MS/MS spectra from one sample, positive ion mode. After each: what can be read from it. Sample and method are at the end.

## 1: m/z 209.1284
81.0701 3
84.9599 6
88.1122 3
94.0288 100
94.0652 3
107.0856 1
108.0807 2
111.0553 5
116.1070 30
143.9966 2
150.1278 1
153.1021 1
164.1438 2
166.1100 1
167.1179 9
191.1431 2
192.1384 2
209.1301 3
The ion is C11H17N2O2+. Retention time: 203 s.
Peak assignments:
- 209.1301 C11H17N2O2+ precursor
- 167.1179 C9H15N2O+ (C2H2O lost)
- 116.1070 C6H14NO+ (C5H3NO lost)
- 111.0553 C5H7N2O+ (C6H10O lost)
- 94.0288 C5H4NO+

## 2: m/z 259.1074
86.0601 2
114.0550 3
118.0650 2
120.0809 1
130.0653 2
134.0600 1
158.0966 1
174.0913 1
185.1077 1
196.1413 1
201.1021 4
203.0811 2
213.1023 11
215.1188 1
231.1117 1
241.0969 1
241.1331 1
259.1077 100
The ion is C14H15N2O3+. Retention time: 203 s.
Peak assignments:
- 259.1077 C14H15N2O3+ precursor
- 241.0969 C14H13N2O2+ (H2O lost)
- 215.1188 C13H15N2O+ (CO2 lost)
- 213.1023 C13H13N2O+ (CH2O2 lost)
- 203.0811 C11H11N2O2+ (C3H4O lost)
- 201.1021 C12H13N2O+ (C2H2O2 lost)
- 185.1077 C12H13N2+ (C2H2O3 lost)
- 174.0913 C11H12NO+ (C3H3NO2 lost)
- 158.0966 C11H12N+
- 134.0600 C8H8NO+
- 130.0653 C9H8N+
- 120.0809 C8H10N+
- 118.0650 C8H8N+
- 114.0550 C5H8NO2+
- 86.0601 C4H8NO+

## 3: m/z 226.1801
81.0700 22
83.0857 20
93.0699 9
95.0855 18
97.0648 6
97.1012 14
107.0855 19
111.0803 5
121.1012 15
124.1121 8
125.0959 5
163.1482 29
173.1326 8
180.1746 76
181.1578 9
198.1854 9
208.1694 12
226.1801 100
Level 3: related to the [M+H-H2O]+ ion of Brassylic acid, O=C(O)CCCCCCCCCCCC(=O)O, with +HN -O (-0.9840 Da). (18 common, 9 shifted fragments) Ion formula C13H24NO2+. The scaffold is a hypothesis. Retention time: 205 s.
Peak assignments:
- 226.1801 C13H24NO2+ precursor
- 208.1694 C13H22NO+ (H2O lost)
- 181.1578 C12H21O+ (CH3NO lost)
- 180.1746 C12H22N+ (CH2O2 lost)
- 173.1326 C13H17+ (2 H2O + NH3 lost)
- 163.1482 C12H19+ (CH5NO2 lost)
- 125.0959 C8H13O+
- 124.1121 C8H14N+
- 121.1012 C9H13+
- 111.0803 C7H11O+
- 107.0855 C8H11+
- 97.1012 C7H13+
- 97.0648 C6H9O+
- 95.0855 C7H11+
- 93.0699 C7H9+
- 83.0857 C6H11+
- 81.0700 C6H9+

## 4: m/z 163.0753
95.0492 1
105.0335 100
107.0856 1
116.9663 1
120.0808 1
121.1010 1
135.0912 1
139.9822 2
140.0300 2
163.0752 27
The ion is C10H11O2+. Retention time: 209 s.
Peak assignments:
- 163.0752 C10H11O2+ precursor
- 105.0335 C7H5O+ (C3H6O lost)
Possible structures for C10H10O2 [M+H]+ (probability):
- Allyl benzoate, C=CCOC(=O)c1ccccc1 (0.30)
- Benzoylacetone, CC(=O)CC(=O)c1ccccc1 (0.17)
- none of these (0.53)

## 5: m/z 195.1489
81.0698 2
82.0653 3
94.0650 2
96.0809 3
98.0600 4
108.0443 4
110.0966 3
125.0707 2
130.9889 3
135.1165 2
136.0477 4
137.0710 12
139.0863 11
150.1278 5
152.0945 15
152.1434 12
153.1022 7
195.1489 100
The ion is C11H19N2O+. Retention time: 214 s.
Peak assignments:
- 195.1489 C11H19N2O+ precursor
- 153.1022 C8H13N2O+ (C3H6 lost)
- 152.1434 C10H18N+ (HNCO lost)
- 152.0945 C8H12N2O+•
- 150.1278 C10H16N+ (CH3NO lost)
- 139.0863 C7H11N2O+ (C4H8 lost)
- 137.0710 C7H9N2O+ (C4H10 lost)
- 135.1165 C10H15+ (CH4N2O lost)
- 125.0707 C6H9N2O+ (C5H10 lost)
- 110.0966 C7H12N+ (C4H7NO lost)
- 108.0443 C6H6NO+ (C5H13N lost)
- 98.0600 C5H8NO+ (C6H11N lost)
- 96.0809 C6H10N+ (C5H9NO lost)
- 94.0650 C6H8N+
- 82.0653 C5H8N+
- 81.0698 C6H9+

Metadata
Organism or sample type: Homo sapiens
Acquired on: Q Exactive
Clinical group: no disease reported
Material: tooth powder
Extract: methanol-water (1:1)
Method: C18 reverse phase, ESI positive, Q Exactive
Data set: phase2 1000 teeth
Tags: Teeth, Stains
MassIVE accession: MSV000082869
